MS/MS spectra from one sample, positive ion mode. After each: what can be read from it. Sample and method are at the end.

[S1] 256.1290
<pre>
70.0658 -- 0.026
72.0814 -- 0.024
84.0814 -- 0.042 (C5H10N+)
86.0973 -- 0.054 (C5H12N+)
166.0977 -- 0.036
192.1500 -- 0.034
212.1032 -- 1.000 (C9H14N3O3+ loss of C2H4O)
238.0195 -- 0.024
238.1192 -- 0.060 (C11H16N3O3+ loss of H2O)
250.9210 -- 0.025
256.1295 -- 0.412 (C11H18N3O4+ (precursor))
</pre>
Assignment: Ion C11H18N3O4+, likely [M+H]+ of C11H17N3O4; structure open. Estimated probability 0.77. Observed at 199 s.
Possible structures for C11H17N3O4 [M+H]+ (probability): Cn1ncc(N2CCOCC2)c(OCCO)c1=O (in silico) (12%); HC Blue No.1, CNc1ccc(N(CCO)CCO)cc1[N+](=O)[O-] (8%); something else (80%)

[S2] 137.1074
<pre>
55.0551 -- 0.005
57.0706 -- 0.023 (C4H9+ loss of C4H4N2)
67.0549 -- 0.013 (C5H7+ loss of C3H6N2)
69.0705 -- 0.010 (C5H9+ loss of C3H4N2)
72.9378 -- 0.008
79.0549 -- 0.007
81.0705 -- 0.147 (C6H9+ loss of C2H4N2)
90.9483 -- 0.019
95.0609 -- 0.012 (C5H7N2+ loss of C3H6)
95.0861 -- 0.226 (C7H11+ loss of CH2N2)
96.0451 -- 0.026
109.0762 -- 0.007
109.1016 -- 0.018
110.0356 -- 0.008
118.9427 -- 0.014
137.1075 -- 1.000 (C8H13N2+ (precursor))
</pre>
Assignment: The ion is C8H13N2+. Estimated probability 0.99. Observed at 199 s.

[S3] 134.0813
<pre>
56.0503 -- 0.107 (C3H6N+ loss of C2H6O3)
57.0343 -- 0.019
60.0452 -- 0.057 (C2H6NO+ loss of C3H6O2)
74.0607 -- 1.000 (C3H8NO+ loss of C2H4O2)
74.9384 -- 0.018
84.0451 -- 0.024
88.0221 -- 0.010
92.9004 -- 0.112
102.0554 -- 0.087 (C4H8NO2+ loss of CH4O)
106.0659 -- 0.011
110.9118 -- 0.013
115.9647 -- 0.026
116.0710 -- 0.101 (C5H10NO2+ loss of H2O)
134.0814 -- 0.070 (C5H12NO3+ (precursor))
</pre>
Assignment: Ion C5H12NO3+, likely [M+H]+ of C5H11NO3; structure open. Likely class: Carboxylic acids and derivatives. Estimated probability 0.96. Observed at 199 s.
Possible structures for C5H11NO3 [M+H]+ (probability): methyl (2S)-2-amino-4-hydroxybutanoate, COC(=O)C(N)CCO (in silico) (13%); methyl (2S,3S)-2-amino-3-hydroxybutanoate, COC(=O)C(N)C(C)O (5%); something else (82%)

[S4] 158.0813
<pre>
55.9352 -- 0.018
56.0503 -- 0.011
57.0343 -- 0.060 (C3H5O+)
58.0659 -- 0.030
70.0658 -- 0.191 (C4H8N+ loss of C3H4O3)
70.9423 -- 0.023
84.0814 -- 0.028
85.0292 -- 0.054 (C4H5O2+ loss of C3H7NO)
88.0762 -- 0.021
92.0304 -- 0.018
98.0606 -- 1.000 (C5H8NO+ loss of C2H4O2)
98.0968 -- 0.015
99.1002 -- 0.019
106.9923 -- 0.014
111.9691 -- 0.044
112.1126 -- 0.139
113.9637 -- 0.011
114.0919 -- 0.011
115.0950 -- 0.011
116.0708 -- 0.017
117.0547 -- 0.047 (C5H9O3+ loss of C2H3N)
128.9512 -- 0.027
130.0865 -- 0.013
135.9454 -- 0.011
158.0814 -- 0.712 (C7H12NO3+ (precursor))
</pre>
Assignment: Ion C7H12NO3+, likely [M+H]+ of C7H11NO3; structure open. Estimated probability 0.93. Observed at 200 s.
Possible structures for C7H11NO3 [M+H]+ (probability): COC(=O)C1CCC(=O)N1C (11%); something else (89%)

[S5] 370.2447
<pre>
70.0659 -- 0.018 (C4H8N+)
72.0814 -- 0.013 (C4H10N+)
74.8830 -- 0.012
89.9024 -- 0.012
100.0762 -- 0.036 (C5H10NO+)
115.0868 -- 0.103 (C5H11N2O+)
129.1395 -- 0.018 (C7H17N2+)
154.0859 -- 0.033
171.1491 -- 0.037 (C9H19N2O+)
176.8016 -- 0.013
179.8900 -- 0.013
185.0924 -- 0.020 (C8H13N2O3+)
186.1608 -- 0.069 (C9H20N3O+)
200.1398 -- 0.067 (C9H18N3O2+)
240.7297 -- 0.014
254.1642 -- 0.016 (C13H22N2O3+•)
271.2130 -- 0.055
282.1451 -- 0.019 (C13H20N3O4+ loss of C4H12N2)
284.2071 -- 0.024
285.1927 -- 0.079 (C13H25N4O3+ loss of C4H7NO)
342.2512 -- 0.107 (C16H32N5O3+ loss of CO)
352.2347 -- 0.073
353.2186 -- 0.025
370.2453 -- 1.000 (C17H32N5O4+ (precursor))
</pre>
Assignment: Ion C17H32N5O4+, likely [M+H]+ of C17H31N5O4; structure open. Likely class: Carboxylic acids and derivatives. Estimated probability 0.88. Observed at 200 s.

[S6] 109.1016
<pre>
53.0031 -- 0.015
53.0394 -- 0.016
55.0550 -- 0.074 (C4H7+ loss of C4H6)
65.0393 -- 0.035
67.0550 -- 0.883 (C5H7+ loss of C3H6)
67.9356 -- 0.103
69.0705 -- 0.028
72.9378 -- 0.012
79.0550 -- 0.047 (C6H7+ loss of C2H6)
81.0340 -- 0.029
81.0705 -- 0.284 (C6H9+ loss of C2H4)
82.0657 -- 0.051
90.9037 -- 0.017
90.9480 -- 0.016
91.0546 -- 0.029
94.0417 -- 0.022
107.0491 -- 0.011
107.0860 -- 0.042
109.1016 -- 1.000 (C8H13+ (precursor))
</pre>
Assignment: The ion is C8H13+. Estimated probability 1.00. Observed at 201 s.

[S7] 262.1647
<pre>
55.0552 -- 0.017
57.0347 -- 0.017
60.0816 -- 0.154 (C3H10N+)
66.0013 -- 0.017
83.0497 -- 0.051 (C5H7O+)
85.0290 -- 1.000 (C4H5O2+)
86.0970 -- 0.018
101.0601 -- 0.170 (C5H9O2+)
103.0394 -- 0.260 (C4H7O3+)
124.0855 -- 0.019
144.1023 -- 0.027
159.0656 -- 0.109 (C7H11O4+)
185.0803 -- 0.035
189.0500 -- 0.022
203.0912 -- 0.183
262.1653 -- 0.445 (C12H24NO5+ (precursor))
</pre>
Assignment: Level 3: CAR 5:0;O | C12H23NO5 | [M+H]+. The places of the oxygens and of any double bond are not determined. Observed at 202 s.

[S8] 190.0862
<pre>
60.0451 -- 0.027
73.0291 -- 0.089 (C3H5O2+)
84.0815 -- 0.156
85.0654 -- 0.155 (C5H9O+)
86.0969 -- 0.013
102.0918 -- 0.286
118.0654 -- 0.536 (C8H8N+ loss of C3H4O2)
130.0653 -- 1.000 (C9H8N+ loss of C2H4O2)
131.0720 -- 0.011
132.0806 -- 0.023
144.0810 -- 0.835 (C10H10N+ loss of CH2O2)
144.1019 -- 0.403
144.1379 -- 0.011
148.0970 -- 0.121
154.0652 -- 0.012
160.0758 -- 0.091 (C10H10NO+ loss of CH2O)
172.0757 -- 0.406 (C11H10NO+ loss of H2O)
190.0861 -- 0.406 (C11H12NO2+ (precursor))
</pre>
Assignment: Ion C11H12NO2+, likely [M+H]+ of C11H11NO2; structure open. Likely class: Indoles and derivatives. Estimated probability 0.87. Observed at 202 s.
Possible structures for C11H11NO2 [M+H]+ (probability): 2-hydroxy-3-(1H-indol-3-yl)propanal, O=CC(O)Cc1c[nH]c2ccccc12 (12%); 2-hydroxy-3-(1H-indol-2-yl)propanal, O=CC(O)Cc1cc2ccccc2[nH]1 (5%); something else (83%)

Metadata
Organism or sample type: Caenorhabditis elegans
Mass spectrometer: Q Exactive HF
Run details: genotype: glo-1 null mutant; material: spent medium (exo-metabolome); method: MS2 acquisition: top5
Dataset: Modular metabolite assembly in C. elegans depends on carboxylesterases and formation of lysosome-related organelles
